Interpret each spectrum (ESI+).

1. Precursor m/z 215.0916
215.0916	999	C10H15O5+ (precursor)
141.0546	460	C7H9O3+ (C3H6O2 lost)
179.0703	117	C10H11O3+ (2 H2O lost)
57.0340	114	C3H5O+
68.9974	52	C3HO2+
91.0542	41	C7H7+
151.0754	31	C9H11O2+ (CH2O2 + H2O lost)
155.0339	29	C7H7O4+ (piece *c1oc(=O)cc(OC)c1CO)
147.0440	27	C9H7O2+ (CH8O3 lost)
153.0547	27	C8H9O3+ (C2H6O2 lost)
Interpretation: Neutral formula C10H14O5 ([M+H]+); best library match annularin C, SMILES CCC(O)c1oc(=O)cc(OC)c1CO. RT = 0.8 min

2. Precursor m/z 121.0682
57.0704	999	C4H9+ (CH4OS lost)
65.0059	666	CH5OS+ (C4H8 lost)
79.0214	160	C2H7OS+ (C3H6 lost)
121.0682	91	C5H13OS+ (precursor)
86.0037	89
58.0737	30
95.0089	28
76.9985	23
Interpretation: Ion C5H13OS+, likely [M+H]+ of C5H12OS; structure open. RT = 0.9 min

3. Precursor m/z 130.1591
130.1590	999	C8H20N+ (precursor)
74.0967	234	C4H12N+ (C4H8 lost)
57.0704	195	C4H9+ (C4H11N lost)
108.0164	36
125.9610	20
87.0042	17
107.9504	15
89.9399	12
71.9296	11
78.0135	10
Interpretation: Ion formula C8H20N+; adduct and structure open. RT = 0.9 min

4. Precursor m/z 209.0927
192.0656	999	C10H10NO3+ (NH3 lost)
174.0551	827	C10H8NO2+ (H2O + NH3 lost)
146.0602	244	C9H8NO+ (CH5NO2 lost)
148.0394	136	C8H6NO2+ (C2H7NO lost)
193.0690	47
120.0445	41	C7H6NO+ (C3H7NO2 lost)
175.0586	40
79.0214	36
185.9643	30
150.9509	25
Interpretation: Ion formula C10H13N2O3+; adduct and structure open. RT = 0.9 min

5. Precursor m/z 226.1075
226.1075	999	C11H16NO4+ (precursor)
208.0970	977	C11H14NO3+ (H2O lost)
162.0915	424	C10H12NO+ (CH2O2 + H2O lost)
180.1019	414	C10H14NO2+ (CH2O2 lost)
165.0069	161
185.1286	156
165.0547	119	C9H9O3+ (C2H7NO lost)
79.0215	110
85.0286	101	C4H5O2+
166.0077	96
Interpretation: Ion C11H16NO4+, likely [M+H]+ of C11H15NO4; structure open. RT = 0.9 min.
Chance of each structure for C11H15NO4 [M+H]+: CC12C(=O)N(CCO)C(=O)C1C1CCC2O1 (14%); something else (86%)

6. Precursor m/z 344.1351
165.0548	999	C9H9O3+
147.0441	741	C9H7O2+
123.0441	466	C7H7O2+
103.0543	75	C8H7+
121.0650	70	C8H9O+
265.9897	51
166.0587	49
79.0215	43
148.0475	40
57.0704	24
Interpretation: Ion C15H22NO8+, likely [M+NH4]+ of C15H18O8; structure open. RT = 1.0 min.
Chance of each structure for C15H18O8 [M+NH4]+: O=C(O)C=Cc1ccc(OC2OC(CO)C(O)C(O)C2O)cc1 (30%); Coumaroyl Hexoside, O=C(C=Cc1ccc(O)cc1)OC1OC(CO)C(O)C(O)C1O (8%); O=C(O)C=Cc1ccccc1OC1OC(CO)C(O)C(O)C1O (5%); something else (57%)

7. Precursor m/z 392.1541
213.0759	999	C10H13O5+
154.0625	991	C8H10O3+•
169.0860	561	C9H13O3+
149.0235	266	C8H5O3+
195.0657	121	C10H11O4+
151.0390	121	C8H7O3+
72.0811	101
177.0550	78	C10H9O3+
137.0596	58	C8H9O2+
155.0662	58
Interpretation: Ion formula C16H26NO10+; adduct and structure open. Likely class: Tannins. RT = 1.0 min

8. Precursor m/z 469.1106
307.0570	999	C16H12NaO5+
469.1113	264	C22H22NaO10+ (precursor)
153.0183	250	C7H5O4+
308.0595	116
307.1167	41
100.0760	39
Interpretation: Ion C22H22NaO10+, likely [M+Na]+ of C22H22O10; structure open. RT = 1.0 min

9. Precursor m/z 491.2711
161.1286	999	C7H17N2O2+
171.1129	868	C8H15N2O2+
84.0809	747	C5H10N+
271.1283	605	C12H19N2O5+
303.1542	403	C13H23N2O6+
112.0758	396	C6H10NO+
229.1181	360	C10H17N2O4+
89.0598	341
331.1497	332	C14H23N2O7+
102.0913	315	C5H12NO+
Interpretation: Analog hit: arthrobactin | CC(=O)N(O)CCCCCNC(=O)CC(O)(CC(=O)NCCCCCN(O)C(C)=O)C(=O)O | [M+H]+ | delta +14.0157 | +CH2. (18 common, 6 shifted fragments) Likely C21H38N4O9, observed as [M+H]+. The scaffold is a hypothesis. RT = 1.1 min

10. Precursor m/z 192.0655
174.0550	999	C10H8NO2+ (H2O lost)
146.0601	466	C9H8NO+ (CH2O2 lost)
192.0655	333	C10H10NO3+ (precursor)
148.0393	170	C8H6NO2+ (C2H4O lost)
175.0584	61
120.0444	51	C7H6NO+ (C3H4O2 lost)
132.0444	32
55.0183	29
147.0635	24
164.0706	20
Interpretation: Ion C10H10NO3+, likely [M+H]+ of C10H9NO3; structure open. RT = 1.1 min

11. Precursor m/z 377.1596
179.0703	999	C10H11O3+
137.0599	956	C8H9O2+
197.0807	702	C10H13O4+
255.1017	569	C16H15O3+
83.0494	379	C5H7O+
227.1072	362	C15H15O2+
313.1434	330	C19H21O4+ (CH2O2 + H2O lost)
239.1071	271	C16H15O2+
213.0917	253	C14H13O2+
211.1119	250	C15H15O+
Interpretation: Ion formula C20H25O7+; adduct and structure open. RT = 1.1 min

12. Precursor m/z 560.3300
89.0597	999	C4H9O2+
133.0860	500	C6H13O3+
111.0440	332	C6H7O2+
87.0441	287	C4H7O2+
99.0441	180	C5H7O2+
155.0707	155	C8H11O3+
83.0492	140	C5H7O+
69.0338	130	C4H5O+
219.0180	113
177.1121	101	C8H17O4+
Interpretation: Ion C24H50NO13+, likely [M+NH4]+ of C24H46O13; structure open. RT = 1.1 min

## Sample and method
Mass spectrometer: Q-Exactive plus
Method: MS1 resolution 17K, TOP8
Dose: concentration level 1
Material: NIH standard mixture
Run type: standard
Study: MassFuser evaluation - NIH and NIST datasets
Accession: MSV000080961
